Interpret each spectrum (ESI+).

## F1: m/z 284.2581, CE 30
strong (>30%): 84.0806 [C5H10N+] 123.1172 [C9H15+] 127.1115 [C8H15O+] 284.2581 [C17H34NO2+ precursor]
medium (5-30%): 180.9495 266.2143 266.2479 [C17H32NO+]
What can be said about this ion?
The ion is C17H34NO2+. Estimated probability 0.95. Elutes at 52 s.
Structure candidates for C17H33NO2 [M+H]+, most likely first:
- (2,2,6,6-tetramethylpiperidin-4-yl) octanoate, CCCCCCCC(=O)OC1CC(C)(C)NC(C)(C)C1, p=48%
- none of these, p=52%

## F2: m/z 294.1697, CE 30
strong (>30%): 72.0806 88.1119
medium (5-30%): 133.0645 [C9H9O+] 149.0229 [C8H5O3+] 157.0499 [C7H9O4+] 294.1717 [C16H24NO4+ precursor]
Best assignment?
The ion is C16H24NO4+. This ion alone may not settle the call. Estimated probability 0.94. Elutes at 52 s.

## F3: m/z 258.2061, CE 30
strong (>30%): 157.1334 198.1239 258.2070 [C14H28NO3+ precursor]
medium (5-30%): 86.0966 [C5H12N+] 88.9286 102.0911 [C5H12NO+] 104.1069 [C5H14NO+] 111.0439 [C6H7O2+] 111.0805 [C7H11O+] 112.0755 [C6H10NO+] 113.0595 [C6H9O2+] 114.0914 [C6H12NO+] 116.0702 [C5H10NO2+] 118.1226 [C6H16NO+] 123.1166 [C9H15+] 146.1179 [C7H16NO2+] 152.1437 [C10H18N+] 158.1172 [C8H16NO2+] 163.1469 [C12H19+] 181.1605 182.1545 [C11H20NO+] 222.1848 [C14H24NO+] 240.1944 [C14H26NO2+] 243.1434
weak (<5%): 60.0806 [C3H10N+] 62.0599 [C2H8NO+] 88.0753 [C4H10NO+] 104.9073 155.1196 168.0187
Annotation?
The ion is C14H28NO3+. Estimated probability 0.91. Elutes at 49 s.

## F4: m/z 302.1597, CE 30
strong (>30%): 82.8767 97.0652 [C6H9O+] 99.0438 [C5H7O2+] 164.1826
Which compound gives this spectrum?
The ion is C14H24NO6+. Estimated probability 0.94. Elutes at 29 s.

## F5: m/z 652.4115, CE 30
strong (>30%): 89.0595 [C4H9O2+] 133.0856 [C6H13O3+]
medium (5-30%): 87.0440 [C4H7O2+] 131.0702 [C6H11O3+] 175.0974 177.1122 [C8H17O4+] 180.1000 184.0718
Annotation?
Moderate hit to HO-PEG14-OH, OCCOCCOCCOCCOCCOCCOCCOCCOCCOCCOCCOCCOCCOCCO; C28H58O15 as [M+NH4]+. The formula is firmer than the structure. Elutes at 38 s.

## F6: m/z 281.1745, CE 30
strong (>30%): 133.0648 [C9H9O+] 135.0802 [C9H11O+]
medium (5-30%): 52.0349 57.0335 [C3H5O+] 69.0336 [C4H5O+] 81.0336 [C5H5O+] 83.0490 [C5H7O+] 95.0854 [C7H11+] 101.8713 104.9923 107.0854 [C8H11+] 109.1009 [C8H13+] 111.0439 [C6H7O2+] 111.1160 [C8H15+] 119.0703 [C5H11O3+] 119.0857 [C9H11+] 125.0961 [C8H13O+] 149.1326 [C11H17+] 194.0475 263.1996
Annotation?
The ion is C16H25O4+. Estimated probability 0.96. Elutes at 79 s.

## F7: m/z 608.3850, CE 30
strong (>30%): 89.0595 [C4H9O2+] 133.0857 [C6H13O3+]
medium (5-30%): 87.0440 [C4H7O2+] 177.1123 [C8H17O4+] 194.0692 194.1041 209.0594 [C14H9O2+] 557.0349
weak (<5%): 90.0019 164.0834
Identity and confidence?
C26H54O14, seen as [M+NH4]+; assigned to HO-PEG13-OH, OCCOCCOCCOCCOCCOCCOCCOCCOCCOCCOCCOCCOCCO. Class: Organooxygen compounds. Estimated probability 0.95. Elutes at 38 s.
Structure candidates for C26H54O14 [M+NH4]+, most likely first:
- HO-PEG13-OH, OCCOCCOCCOCCOCCOCCOCCOCCOCCOCCOCCOCCOCCO, p=95%
- none of these, p=5%

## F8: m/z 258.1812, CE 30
strong (>30%): 157.1332 [C8H17N2O+] 258.1806 [C12H24N3O3+ precursor]
medium (5-30%): 58.0651 [C3H8N+] 70.0650 [C4H8N+] 104.1067 [C5H14NO+] 112.0754 [C6H10NO+] 114.0910 [C6H12NO+] 116.0702 [C5H10NO2+] 123.1165 [C9H15+] 169.1336 [C9H17N2O+] 198.1239 [C9H16N3O2+]
weak (<5%): 90.0913 107.0854 [C8H11+] 118.0864 184.0735 226.1552
What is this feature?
Ion formula probably C12H24N3O3+. Estimated probability 0.77. Elutes at 41 s.

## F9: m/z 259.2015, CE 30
strong (>30%): 86.0962 [C5H12N+] 146.1176 [C7H16NO2+]
medium (5-30%): 60.9805 86.0269 137.0239 154.1586 [C10H20N+] 203.0634
Identity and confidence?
C13H27N2O3+; most likely C13H26N2O3 as [M+H]+. No structure assigned. Class: Carboxylic acids and derivatives. Estimated probability 0.97. Elutes at 50 s.
Structure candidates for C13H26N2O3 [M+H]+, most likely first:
- Leu-leu-ome, COC(=O)C(CC(C)C)NC(=O)C(N)CC(C)C, p=16%
- none of these, p=84%

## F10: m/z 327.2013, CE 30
strong (>30%): 89.0594 [C4H9O2+] 133.0856 [C6H13O3+]
medium (5-30%): 177.1122 [C8H17O4+]
weak (<5%): 109.0643 123.1159 197.8765 216.2639 249.1566
Annotation?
The ion is C14H31O8+. Class: Organooxygen compounds. Estimated probability 1.00. Elutes at 38 s.

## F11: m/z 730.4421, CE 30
strong (>30%): 184.0733 [C5H15NO4P+] 184.1693 [C11H22NO+] 316.2394
medium (5-30%): 86.0968 [C5H12N+] 114.1375 127.8797 184.1051 502.2433
weak (<5%): 523.0742
Which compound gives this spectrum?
Level 4: C41H65NO8P+. Elutes at 58 s.

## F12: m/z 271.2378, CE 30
strong (>30%): 58.0650 [C3H8N+] 123.1166 [C9H15+]
medium (5-30%): 84.0806 [C5H10N+] 102.0914 [C5H12NO+] 104.9921 115.0391 140.1433 [C9H18N+] 271.2396 [C15H31N2O2+ precursor]
weak (<5%): 81.0699 [C6H9+] 106.9969 130.1227 133.0498 171.1486 [C9H19N2O+] 253.2310
Annotation?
C15H31N2O2+; most likely C15H30N2O2 as [M+H]+. No structure assigned. Estimated probability 0.89. Elutes at 44 s.

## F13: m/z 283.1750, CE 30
strong (>30%): 89.0594 [C4H9O2+] 133.0858 [C6H13O3+]
medium (5-30%): 109.1009 [C8H13+] 128.0702 152.0562 177.1123 [C8H17O4+]
weak (<5%): 97.0646 111.0439 120.0440 123.0798 131.1204 181.9976 247.1686 252.1347 283.1767 [C12H27O7+ precursor]
What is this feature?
The ion is C12H27O7+. Class: Organooxygen compounds. May be an in-source fragment. Estimated probability 1.00. Elutes at 37 s.

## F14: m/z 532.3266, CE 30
strong (>30%): 118.1224 [C6H16NO+]
medium (5-30%): 100.1118 [C6H14N+] 118.0861 [C5H12NO2+]
weak (<5%): 101.0958 117.1382
Best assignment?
Ion formula probably C30H46NO7+. This ion alone may not settle the call. Estimated probability 0.76. Elutes at 42 s.

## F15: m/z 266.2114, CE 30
strong (>30%): 60.0807 [C3H10N+] 266.2115 [C16H28NO2+ precursor]
medium (5-30%): 58.0260 95.0853 [C7H11+] 123.0793 [C8H11O+] 161.1330 [C12H17+] 222.1856 [C14H24NO+] 248.2017
What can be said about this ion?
The ion is C16H28NO2+. Estimated probability 0.96. Elutes at 53 s.

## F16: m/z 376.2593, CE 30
strong (>30%): 376.2592 [C21H34N3O3+ precursor]
weak (<5%): 57.0697 [C4H9+] 164.2070 209.1291 292.2030 [C18H28O3+•] 293.1852 [C16H25N2O3+] 302.1861 [C17H24N3O2+] 358.2487 [C21H32N3O2+]
Best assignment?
The ion is C21H34N3O3+. Class: Benzene and substituted derivatives. Estimated probability 0.93. Elutes at 68 s.

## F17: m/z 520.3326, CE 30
strong (>30%): 89.0595 [C4H9O2+] 133.0857 [C6H13O3+]
medium (5-30%): 87.0438 [C4H7O2+] 88.1118 113.0595 [C6H9O2+] 177.1118 [C8H17O4+]
weak (<5%): 85.0639 97.0646 101.0596 102.1283 182.0237 239.1506 287.3477 411.4656 474.3282 477.4137 503.3103
Identity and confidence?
The ion is C22H50NO12+. Class: Organooxygen compounds. Estimated probability 0.98. Elutes at 38 s.

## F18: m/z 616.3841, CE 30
strong (>30%): 202.1799 [C11H24NO2+]
medium (5-30%): 167.1429 [C11H19O+]
weak (<5%): 111.0808 149.1322 184.1696
What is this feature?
Level 4: C35H54NO8+. Elutes at 42 s.

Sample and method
Source: Caenorhabditis elegans
Instrument: Thermo Orbitrap ID-X Tribrid
Time: day 1 adult
Method: positive mode lipidomics, C18
Genotype: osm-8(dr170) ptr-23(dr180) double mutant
Material: whole worms (day 1 adults)
Medium: NGM plates with OP50, 51 mM NaCl
Run details: sample source: C.Elegans tissue
Dataset: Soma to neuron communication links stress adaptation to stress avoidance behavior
